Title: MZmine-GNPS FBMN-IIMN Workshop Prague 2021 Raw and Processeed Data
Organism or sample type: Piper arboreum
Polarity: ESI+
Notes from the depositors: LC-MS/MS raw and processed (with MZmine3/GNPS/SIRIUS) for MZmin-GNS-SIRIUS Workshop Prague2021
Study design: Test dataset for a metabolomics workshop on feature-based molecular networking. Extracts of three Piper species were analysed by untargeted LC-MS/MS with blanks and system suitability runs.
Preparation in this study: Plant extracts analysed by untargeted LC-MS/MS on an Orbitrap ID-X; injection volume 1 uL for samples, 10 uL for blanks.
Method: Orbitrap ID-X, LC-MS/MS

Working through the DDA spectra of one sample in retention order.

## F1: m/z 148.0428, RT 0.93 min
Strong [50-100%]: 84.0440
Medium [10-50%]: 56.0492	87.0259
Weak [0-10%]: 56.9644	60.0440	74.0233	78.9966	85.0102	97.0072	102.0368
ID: Main product ions: 87.0259 C4H7S+, 84.0440 C4H6NO+, 56.0492 C3H6N+. Composition C5H10NO2S+; not identified further. Estimated probability 0.95.

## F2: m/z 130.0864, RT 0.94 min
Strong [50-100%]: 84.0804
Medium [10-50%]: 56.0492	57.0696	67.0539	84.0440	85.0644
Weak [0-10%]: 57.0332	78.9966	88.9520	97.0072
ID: Fragment formulas: 85.0644 C5H9O+, 84.0804 C5H10N+, 84.0440 C4H6NO+, 67.0539 C5H7+, 57.0696 C4H9+, 56.0492 C3H6N+. C6H12NO2+; most likely C6H11NO2 as [M+H]+. No structure assigned. Estimated probability 0.74.
Candidates for C6H11NO2 [M+H]+, with the chance of each: cycloleucine, NC1(C(=O)O)CCCC1 8% | Pipecolic acid, O=C(O)C1CCCCN1 4% | none of these 88%

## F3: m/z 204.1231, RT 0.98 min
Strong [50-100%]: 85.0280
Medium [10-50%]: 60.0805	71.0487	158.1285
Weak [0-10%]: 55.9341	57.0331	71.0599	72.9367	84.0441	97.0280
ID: Fragment formulas: 97.0280 C5H5O2+, 85.0280 C4H5O2+, 84.0441 C4H6NO+, 71.0487 C4H7O+, 60.0805 C3H10N+, 57.0331 C3H5O+. Composition C9H18NO4+; not identified further. Estimated probability 1.00.
